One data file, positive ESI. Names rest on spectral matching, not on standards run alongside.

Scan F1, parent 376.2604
95.085 | 8 "C7H11+"
107.049 | 4
122.073 | 7 "C6H8N3+"
123.080 | 8 "C8H11O+"
135.080 | 4 "C9H11O+"
150.067 | 19 "C7H8N3O+"
151.075 | 100 "C9H11O2+"
152.083 | 7 "C7H10N3O+"
173.096 | 5 "C12H13O+"
187.112 | 6 "C13H15O+"
189.091 | 6 "C12H13O2+"
191.107 | 15 "C12H15O2+"
330.254 | 6 "C20H32N3O+"
358.249 | 12 "C21H32N3O2+"
376.260 | 62 "C21H34N3O3+ (precursor)"
Call: Ion C21H34N3O3+, likely [M+H]+ of C21H33N3O3; structure open. RT 7.7 min.

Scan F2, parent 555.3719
67.055 | 9 "C5H7+"
69.070 | 6 "C5H9+"
81.070 | 22 "C6H9+"
93.070 | 8 "C7H9+"
95.086 | 21 "C7H11+"
107.086 | 9 "C8H11+"
109.102 | 13 "C8H13+"
119.086 | 8 "C9H11+"
121.102 | 8 "C9H13+"
122.894 | 6
123.118 | 8 "C9H15+"
135.118 | 7 "C10H15+"
151.076 | 9 "C9H11O2+"
154.064 | 9
169.087 | 13 "C9H13O3+"
182.057 | 7
191.072 | 6 "C11H11O3+"
197.082 | 100 "C10H13O4+"
Call: Composition C34H51O6+; not identified further. Class: Prenol lipids. RT 9.2 min.

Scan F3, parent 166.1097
83.061 | 14 "C4H7N2+"
107.061 | 12 "C6H7N2+"
120.081 | 18
123.093 | 10
124.088 | 100 "C6H10N3+"
125.083 | 85 "C5H9N4+"
139.124 | 5
148.087 | 9
149.083 | 17 "C7H9N4+"
149.108 | 5
166.110 | 25 "C7H12N5+ (precursor)"
Call: Composition C7H12N5+; not identified further. RT 9.8 min.

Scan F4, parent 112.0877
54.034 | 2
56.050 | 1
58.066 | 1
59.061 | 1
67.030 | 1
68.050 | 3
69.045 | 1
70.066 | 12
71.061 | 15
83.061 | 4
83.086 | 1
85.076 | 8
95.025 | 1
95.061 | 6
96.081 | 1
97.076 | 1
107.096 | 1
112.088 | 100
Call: Unknown. RT 9.2 min.

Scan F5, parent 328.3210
55.054 | 14 "C4H7+"
56.050 | 13 "C3H6N+"
57.070 | 8 "C4H9+"
67.054 | 15 "C5H7+"
67.884 | 6
68.034 | 6
69.070 | 15 "C5H9+"
81.070 | 14 "C6H9+"
85.869 | 6
95.086 | 12 "C7H11+"
208.883 | 9
280.301 | 11 "C19H38N+"
292.301 | 7 "C20H38N+"
310.310 | 100 "C20H40NO+"
Call: Ion C20H42NO2+, likely [M+H]+ of C20H41NO2; structure open. RT 7.2 min.

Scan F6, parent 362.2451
58.065 | 6 "C3H8N+"
81.070 | 7 "C6H9+"
91.054 | 6 "C7H7+"
109.065 | 6 "C7H9O+"
109.101 | 8 "C8H13+"
121.065 | 7 "C8H9O+"
136.052 | 22 "C6H6N3O+"
137.060 | 55 "C8H9O2+"
138.067 | 17 "C6H8N3O+"
150.068 | 6
159.080 | 9 "C11H11O+"
163.075 | 7 "C10H11O2+"
173.096 | 8 "C12H13O+"
175.075 | 11 "C11H11O2+"
177.091 | 29 "C11H13O2+"
316.241 | 8 "C19H30N3O+"
344.233 | 26 "C20H30N3O2+"
362.244 | 100 "C20H32N3O3+ (precursor)"
Call: Level 4: C20H31N3O3 | [M+H]+. RT 7.5 min.

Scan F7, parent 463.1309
73.047 | 37
91.057 | 22 "C4H11S+"
149.045 | 8
151.076 | 18
165.091 | 16
167.056 | 26
167.069 | 8
209.011 | 12
223.063 | 58
225.043 | 100
227.022 | 13
266.999 | 16
281.050 | 10
283.030 | 27
285.008 | 11
297.083 | 12
299.061 | 77
355.069 | 18
Call: Level 2: C23H25F3N2O5S | [M+H-2H2O]+ | CC1CN(c2ccc(OC(F)(F)F)cc2)CC(C)N1S(=O)(=O)c1cccc2c1CC(C(=O)O)C2 Isomers are not excluded. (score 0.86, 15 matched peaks). RT 8.4 min.

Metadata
Species: Mus musculus
Instrument: Q Exactive
Dataset: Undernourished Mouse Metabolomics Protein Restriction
